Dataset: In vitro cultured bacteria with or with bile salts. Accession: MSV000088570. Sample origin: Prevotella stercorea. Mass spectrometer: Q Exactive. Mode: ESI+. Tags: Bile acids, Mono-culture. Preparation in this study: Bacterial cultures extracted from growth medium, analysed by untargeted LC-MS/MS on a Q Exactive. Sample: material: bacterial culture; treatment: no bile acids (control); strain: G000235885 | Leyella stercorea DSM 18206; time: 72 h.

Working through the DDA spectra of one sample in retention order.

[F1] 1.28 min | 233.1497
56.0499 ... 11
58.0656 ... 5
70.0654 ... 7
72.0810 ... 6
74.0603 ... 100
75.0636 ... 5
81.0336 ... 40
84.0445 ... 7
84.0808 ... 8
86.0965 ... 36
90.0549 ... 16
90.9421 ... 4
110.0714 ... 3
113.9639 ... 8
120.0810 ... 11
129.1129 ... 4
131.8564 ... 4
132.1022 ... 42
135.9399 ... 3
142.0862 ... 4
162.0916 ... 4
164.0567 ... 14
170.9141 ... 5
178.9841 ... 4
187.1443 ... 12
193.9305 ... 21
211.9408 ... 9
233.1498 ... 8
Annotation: Ion C10H21N2O4+, likely [M+H]+ of C10H20N2O4; structure open. Class: Carboxylic acids and derivatives. Confidence 0.99.
Possible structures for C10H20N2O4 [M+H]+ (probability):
  Threonylleucine, CC(C)CC(NC(=O)C(N)C(C)O)C(=O)O: 0.06
  Thr-Ile, CCC(C)C(NC(=O)C(N)C(C)O)C(=O)O: 0.05
  other: 0.89
Annotated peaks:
  m/z 233.1498 C10H21N2O4+ precursor
  m/z 187.1443 C9H19N2O2+ (loss of CH2O2)
  m/z 162.0916 C10H12NO+ (loss of H9NO3)
  m/z 132.1022 C6H14NO2+ (loss of C4H7NO2)
  m/z 120.0810 C8H10N+ (loss of C2H11NO4)
  m/z 90.0549 C3H8NO2+ (loss of C7H13NO2)
  m/z 86.0965 C5H12N+ (loss of C5H9NO4)
  m/z 84.0808 C5H10N+ (loss of C5H11NO4)
  m/z 84.0445 C4H6NO+ (loss of C6H15NO3)
  m/z 81.0336 C5H5O+ (loss of C5H16N2O3)
  m/z 74.0603 C3H8NO+ (loss of C7H13NO3)
  m/z 72.0810 C4H10N+ (loss of C6H11NO4)
  m/z 70.0654 C4H8N+ (loss of C6H13NO4)
  m/z 58.0656 C3H8N+ (loss of C7H13NO4)
  m/z 56.0499 C3H6N+ (loss of C7H15NO4)

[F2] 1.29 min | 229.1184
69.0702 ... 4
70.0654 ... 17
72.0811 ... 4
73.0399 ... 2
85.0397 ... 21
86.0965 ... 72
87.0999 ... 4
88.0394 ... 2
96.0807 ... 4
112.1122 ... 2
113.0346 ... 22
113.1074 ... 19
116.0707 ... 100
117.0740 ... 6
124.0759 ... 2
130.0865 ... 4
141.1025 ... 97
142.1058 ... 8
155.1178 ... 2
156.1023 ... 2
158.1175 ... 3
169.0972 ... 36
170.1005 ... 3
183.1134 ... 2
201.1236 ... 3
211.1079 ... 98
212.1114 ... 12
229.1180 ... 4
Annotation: Ion C10H17N2O4+, likely [M+H]+ of C10H16N2O4; structure open. Confidence 0.97.
Possible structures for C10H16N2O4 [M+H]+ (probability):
  CC(C)CC1NC(=O)C(CC(=O)O)NC1=O: 0.17
  2-(5-butan-2-yl-3,6-dioxopiperazin-2-yl)acetic acid, CCC(C)C1NC(=O)C(CC(=O)O)NC1=O (in silico): 0.04
  other: 0.79
Annotated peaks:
  m/z 229.1180 C10H17N2O4+ precursor
  m/z 211.1079 C10H15N2O3+ (loss of H2O)
  m/z 169.0972 C8H13N2O2+ (loss of C2H4O2)
  m/z 141.1025 C7H13N2O+ (loss of C3H4O3)
  m/z 116.0707 C5H10NO2+ (loss of C5H7NO2)
  m/z 113.1074 C6H13N2+ (loss of C4H4O4)
  m/z 113.0346 C4H5N2O2+ (loss of C6H12O2)
  m/z 96.0807 C6H10N+ (loss of C4H7NO4)
  m/z 86.0965 C5H12N+ (loss of C5H5NO4)
  m/z 85.0397 C3H5N2O+ (loss of C7H12O3)
  m/z 70.0654 C4H8N+ (loss of C6H9NO4)

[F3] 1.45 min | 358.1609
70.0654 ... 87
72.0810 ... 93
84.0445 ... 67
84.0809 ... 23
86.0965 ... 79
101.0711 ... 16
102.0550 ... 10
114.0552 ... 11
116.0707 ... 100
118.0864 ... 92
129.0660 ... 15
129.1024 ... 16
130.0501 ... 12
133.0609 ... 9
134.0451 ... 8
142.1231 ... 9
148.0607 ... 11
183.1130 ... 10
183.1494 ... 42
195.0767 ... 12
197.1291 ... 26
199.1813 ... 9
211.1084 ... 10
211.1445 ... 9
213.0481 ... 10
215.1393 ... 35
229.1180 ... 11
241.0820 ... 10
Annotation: Ion formula C15H24N3O7+; adduct and structure open. Confidence 1.00.
Annotated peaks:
  m/z 241.0820 C10H13N2O5+ (loss of C5H11NO2)
  m/z 229.1180 C10H17N2O4+ (loss of C5H7NO3)
  m/z 215.1393 C10H19N2O3+ (loss of C5H5NO4)
  m/z 211.1445 C11H19N2O2+ (loss of C4H5NO5)
  m/z 211.1084 C10H15N2O3+ (loss of C5H9NO4)
  m/z 197.1291 C10H17N2O2+ (loss of C5H7NO5)
  m/z 195.0767 C9H11N2O3+ (loss of C6H13NO4)
  m/z 183.1494 C10H19N2O+ (loss of C5H5NO6)
  m/z 183.1130 C9H15N2O2+ (loss of C6H9NO5)
  m/z 148.0607 C5H10NO4+
  m/z 142.1231 C8H16NO+
  m/z 134.0451 C4H8NO4+
  m/z 133.0609 C4H9N2O3+
  m/z 130.0501 C5H8NO3+
  m/z 129.1024 C6H13N2O+
  m/z 129.0660 C5H9N2O2+
  m/z 118.0864 C5H12NO2+
  m/z 116.0707 C5H10NO2+
  m/z 114.0552 C5H8NO2+
  m/z 102.0550 C4H8NO2+
  m/z 101.0711 C4H9N2O+
  m/z 86.0965 C5H12N+
  m/z 84.0809 C5H10N+
  m/z 84.0445 C4H6NO+
  m/z 72.0810 C4H10N+
  m/z 70.0654 C4H8N+

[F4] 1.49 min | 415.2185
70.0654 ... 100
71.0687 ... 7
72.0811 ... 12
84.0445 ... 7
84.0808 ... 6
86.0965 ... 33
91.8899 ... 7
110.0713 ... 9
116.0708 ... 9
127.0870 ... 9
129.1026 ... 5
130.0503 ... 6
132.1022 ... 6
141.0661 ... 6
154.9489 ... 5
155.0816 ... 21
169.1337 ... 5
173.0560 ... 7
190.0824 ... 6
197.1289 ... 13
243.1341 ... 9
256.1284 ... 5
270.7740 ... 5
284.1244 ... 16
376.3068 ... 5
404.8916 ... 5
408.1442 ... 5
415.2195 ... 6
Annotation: Ion C18H31N4O7+, likely [M+H]+ of C18H30N4O7; structure open. Class: Polypeptides. Confidence 0.94.
Possible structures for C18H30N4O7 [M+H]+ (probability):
  CCC(C)C(NC(=O)C(CCC(=O)O)NC(=O)CNC(=O)C1CCCN1)C(=O)O (in silico): 0.10
  CC(C)CC(NC(=O)C(CCC(=O)O)NC(=O)CNC(=O)C1CCCN1)C(=O)O (in silico): 0.09
  other: 0.81
Annotated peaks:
  m/z 415.2195 C18H31N4O7+ precursor
  m/z 284.1244 C12H18N3O5+ (loss of C6H13NO2)
  m/z 243.1341 C11H19N2O4+ (loss of C7H12N2O3)
  m/z 197.1289 C10H17N2O2+
  m/z 190.0824 C6H12N3O4+
  m/z 173.0560 C6H9N2O4+
  m/z 169.1337 C9H17N2O+
  m/z 155.0816 C7H11N2O2+
  m/z 141.0661 C6H9N2O2+
  m/z 132.1022 C6H14NO2+
  m/z 130.0503 C5H8NO3+
  m/z 129.1026 C6H13N2O+
  m/z 127.0870 C6H11N2O+
  m/z 116.0708 C5H10NO2+
  m/z 110.0713 C5H8N3+
  m/z 86.0965 C5H12N+
  m/z 84.0808 C5H10N+
  m/z 84.0445 C4H6NO+
  m/z 72.0811 C4H10N+
  m/z 70.0654 C4H8N+

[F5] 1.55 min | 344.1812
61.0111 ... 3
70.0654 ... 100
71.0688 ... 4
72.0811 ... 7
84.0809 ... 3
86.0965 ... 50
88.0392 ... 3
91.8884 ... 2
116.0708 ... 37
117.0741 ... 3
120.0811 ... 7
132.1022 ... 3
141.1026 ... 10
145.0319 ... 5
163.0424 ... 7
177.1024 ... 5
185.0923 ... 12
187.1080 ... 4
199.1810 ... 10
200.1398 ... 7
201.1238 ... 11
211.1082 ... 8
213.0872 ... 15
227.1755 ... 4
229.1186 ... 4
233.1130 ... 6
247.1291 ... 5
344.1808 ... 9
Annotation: Ion C15H26N3O6+, likely [M+H]+ of C15H25N3O6; structure open. Confidence 0.94.
Annotated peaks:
  m/z 344.1808 C15H26N3O6+ precursor
  m/z 247.1291 C10H19N2O5+ (loss of C5H7NO)
  m/z 233.1130 C9H17N2O5+ (loss of C6H9NO)
  m/z 229.1186 C10H17N2O4+ (loss of C5H9NO2)
  m/z 227.1755 C12H23N2O2+ (loss of C3H3NO4)
  m/z 213.0872 C9H13N2O4+ (loss of C6H13NO2)
  m/z 211.1082 C10H15N2O3+ (loss of C5H11NO3)
  m/z 201.1238 C9H17N2O3+ (loss of C6H9NO3)
  m/z 200.1398 C9H18N3O2+ (loss of C6H8O4)
  m/z 199.1810 C11H23N2O+ (loss of C4H3NO5)
  m/z 185.0923 C8H13N2O3+ (loss of C7H13NO3)
  m/z 177.1024 C10H13N2O+ (loss of C5H13NO5)
  m/z 141.1026 C7H13N2O+
  m/z 120.0811 C8H10N+
  m/z 116.0708 C5H10NO2+
  m/z 86.0965 C5H12N+
  m/z 72.0811 C4H10N+
  m/z 70.0654 C4H8N+

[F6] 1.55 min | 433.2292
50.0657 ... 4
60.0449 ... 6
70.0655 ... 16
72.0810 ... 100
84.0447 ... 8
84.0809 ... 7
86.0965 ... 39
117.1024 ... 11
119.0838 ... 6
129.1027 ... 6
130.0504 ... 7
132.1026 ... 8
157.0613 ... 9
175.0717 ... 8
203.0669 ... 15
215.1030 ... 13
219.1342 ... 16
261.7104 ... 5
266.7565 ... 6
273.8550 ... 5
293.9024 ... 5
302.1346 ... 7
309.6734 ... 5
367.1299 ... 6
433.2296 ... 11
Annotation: Ion C18H33N4O8+, likely [M+H]+ of C18H32N4O8; structure open. Confidence 0.97.
Annotated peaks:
  m/z 433.2296 C18H33N4O8+ precursor
  m/z 302.1346 C12H20N3O6+ (loss of C6H13NO2)
  m/z 219.1342 C9H19N2O4+
  m/z 215.1030 C9H15N2O4+
  m/z 203.0669 C7H11N2O5+
  m/z 175.0717 C6H11N2O4+
  m/z 157.0613 C6H9N2O3+
  m/z 132.1026 C6H14NO2+
  m/z 130.0504 C5H8NO3+
  m/z 129.1027 C6H13N2O+
  m/z 117.1024 C5H13N2O+
  m/z 86.0965 C5H12N+
  m/z 84.0809 C5H10N+
  m/z 84.0447 C4H6NO+
  m/z 72.0810 C4H10N+
  m/z 70.0655 C4H8N+
  m/z 60.0449 C2H6NO+

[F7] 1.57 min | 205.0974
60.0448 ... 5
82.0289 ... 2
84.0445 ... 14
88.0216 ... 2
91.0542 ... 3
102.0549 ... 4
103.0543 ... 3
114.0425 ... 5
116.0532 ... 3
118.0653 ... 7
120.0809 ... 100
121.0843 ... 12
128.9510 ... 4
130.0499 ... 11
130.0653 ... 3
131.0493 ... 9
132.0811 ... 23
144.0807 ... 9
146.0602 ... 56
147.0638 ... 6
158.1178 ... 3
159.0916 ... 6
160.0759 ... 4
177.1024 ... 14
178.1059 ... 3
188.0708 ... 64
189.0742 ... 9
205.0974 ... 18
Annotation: Ion formula C11H13N2O2+; adduct and structure open. Confidence 1.00.
Possible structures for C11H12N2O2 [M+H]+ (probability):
  O=C1CNC(=O)C(Cc2ccccc2)N1: 0.25
  other: 0.75
Annotated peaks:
  m/z 205.0974 C11H13N2O2+ precursor
  m/z 188.0708 C11H10NO2+ (loss of NH3)
  m/z 177.1024 C10H13N2O+ (loss of CO)
  m/z 159.0916 C10H11N2+ (loss of CH2O2)
  m/z 146.0602 C9H8NO+ (loss of C2H5NO)
  m/z 144.0807 C10H10N+ (loss of CH3NO2)
  m/z 132.0811 C9H10N+ (loss of C2H3NO2)
  m/z 131.0493 C9H7O+ (loss of C2H6N2O)
  m/z 120.0809 C8H10N+ (loss of C3H3NO2)
  m/z 118.0653 C8H8N+ (loss of C3H5NO2)
  m/z 84.0445 C4H6NO+ (loss of C7H7NO)
  m/z 60.0448 C2H6NO+ (loss of C9H7NO)

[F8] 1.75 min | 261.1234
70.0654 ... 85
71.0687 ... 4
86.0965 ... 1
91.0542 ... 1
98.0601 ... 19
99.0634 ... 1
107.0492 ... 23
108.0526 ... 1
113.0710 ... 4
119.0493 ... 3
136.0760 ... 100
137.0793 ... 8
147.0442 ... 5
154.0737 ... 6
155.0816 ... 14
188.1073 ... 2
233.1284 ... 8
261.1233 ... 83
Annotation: [M+H]+ of cyclo(tyrosyl-prolyl) (C14H16N2O3); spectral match. O=C1C(Cc2ccc(O)cc2)N=C(O)C2CCCN12.
Annotated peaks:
  m/z 261.1233 C14H17N2O3+ precursor
  m/z 233.1284 C13H17N2O2+ (loss of CO)
  m/z 188.1073 C12H14NO+ (loss of C2H3NO2)
  m/z 155.0816 C7H11N2O2+ (*C1N=C(O)C2CCCN2C1=O)
  m/z 147.0442 C9H7O2+ (loss of C5H10N2O)
  m/z 136.0760 C8H10NO+ tyrosine immonium
  m/z 119.0493 C8H7O+ (loss of C6H10N2O2)
  m/z 113.0710 C5H9N2O+ (loss of C9H8O2)
  m/z 107.0492 C7H7O+ hydroxybenzyl
  m/z 98.0601 C5H8NO+ (loss of C9H9NO2)
  m/z 70.0654 C4H8N+ pyrrolinium (proline/pyrrolidine immonium)
